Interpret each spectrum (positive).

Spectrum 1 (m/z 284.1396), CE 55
130.0654:100[C9H8N+ indolylmethyl (quinolinium)] 131.0687:5 132.0811:4[C9H10N+ from *Cc1c[nH]c2ccccc12] 170.0603:7[C11H8NO+ (loss of C5H10N2O)] 199.0869:12
-> cyclo(L-Trp-L-Pro), C16H17N3O2, [M+H]+, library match (level 2). SMILES O=C1NC(Cc2c[nH]c3ccccc23)C(=O)N2CCCC12. Compound class: Carboxylic acids and derivatives. tR 299 s.

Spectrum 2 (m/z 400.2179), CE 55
73.0291:100[C3H5O2+] 89.0603:15[C4H9O2+]
-> Ion formula probably C16H34NO10+. tR 302 s.
Candidates for C16H30O10 [M+NH4]+, with the chance of each: O=C(O)CCOCCOCCOCCOCCOCCOCCC(=O)O 0.39 | bis[2-[2-(2-hydroxyethoxy)ethoxy]ethyl] butanedioate, O=C(CCC(=O)OCCOCCOCCO)OCCOCCOCCO 0.04 | not listed 0.57

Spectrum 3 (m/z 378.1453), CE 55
110.0717:38[C5H8N3+] 178.0780:44[C14H10+•] 179.0858:100[C14H11+ (loss of C7H9N3O4)] 180.0894:5 202.0968:9
-> Ion C21H20N3O4+, likely [M+H]+ of C21H19N3O4; structure open. tR 298 s.
Candidates for C21H19N3O4 [M+H]+, with the chance of each: O=C(NC(Cc1cnc[nH]1)C(=O)O)OCC1c2ccccc2-c2ccccc21 0.55 | NC(Cc1cnc[nH]1)(C(=O)O)C(=O)OCC1c2ccccc2-c2ccccc21 0.04 | O=C(NC(Cc1ccn[nH]1)C(=O)O)OCC1c2ccccc2-c2ccccc21 0.04 | O=C(NC(Cn1cccn1)C(=O)O)OCC1c2ccccc2-c2ccccc21 0.03 | not listed 0.34

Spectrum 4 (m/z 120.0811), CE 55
60.9381:7 60.9874:7 75.9287:6 76.0746:7 78.9978:12 91.0549:26[C7H7+ (loss of CH3N)] 93.0706:20[C7H9+ (loss of HCN)] 95.0499:13 97.0083:24 103.0548:94[C8H7+ (loss of NH3)] 120.0812:100[C8H10N+ (precursor)]
-> Ion formula C8H10N+; adduct and structure open. May be an in-source fragment. tR 295 s.

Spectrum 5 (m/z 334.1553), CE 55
95.0610:29[C5H7N2+] 112.0874:13[C5H10N3+] 178.0779:42[C14H10+•] 179.0858:100[C14H11+ (loss of C6H9N3O2)] 180.0891:6
-> Ion C20H20N3O2+, likely [M+H]+ of C20H19N3O2; structure open. Likely class: Fluorenes. tR 299 s.
Candidates for C20H19N3O2 [M+H]+, with the chance of each: O=C(NCCc1cnc[nH]1)OCC1c2ccccc2-c2ccccc21 0.30 | not listed 0.70

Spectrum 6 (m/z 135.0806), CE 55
56.9657:9 65.0393:7[C5H5+ (loss of C4H6O)] 79.0550:26[C6H7+ (loss of C3H4O)] 84.9277:12 88.0884:5 91.0548:98[C7H7+ (loss of C2H4O)] 92.9447:5 95.0497:7[C6H7O+ (loss of C3H4)] 97.0082:11 102.9381:6 105.0704:57[C8H9+ (loss of CH2O)] 107.0496:6[C7H7O+ (loss of C2H4)] 107.0860:100[C8H11+ (loss of CO)] 109.0111:8 109.0651:33[C7H9O+ (loss of C2H2)] 119.0607:6 125.9539:8
-> Ion formula C9H11O+; adduct and structure open. Likely class: Benzene and substituted derivatives. tR 300 s.

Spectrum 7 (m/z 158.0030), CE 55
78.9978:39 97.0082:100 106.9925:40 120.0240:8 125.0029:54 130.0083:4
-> No annotation. tR 298 s.

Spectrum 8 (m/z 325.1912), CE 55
86.0971:12[C5H12N+] 178.0780:32[C14H10+•] 179.0858:100[C14H11+ (loss of C6H14N2O2)] 180.0891:7
-> Ion formula C20H25N2O2+; adduct and structure open. Likely class: Fluorenes. tR 303 s.

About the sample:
Sample origin: Bacteroides fragilis
Mass spectrometer: Thermo Q-Exactive HF
Study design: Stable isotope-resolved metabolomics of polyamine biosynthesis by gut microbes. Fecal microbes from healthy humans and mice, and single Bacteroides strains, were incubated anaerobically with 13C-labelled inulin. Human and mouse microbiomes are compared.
Sample: strain: ATCC 25285; treatment: 13C-labelled inulin tracer; material: microbial cells; method: Fmoc-derivatization-LC-HRMS; time: 24 h
Project: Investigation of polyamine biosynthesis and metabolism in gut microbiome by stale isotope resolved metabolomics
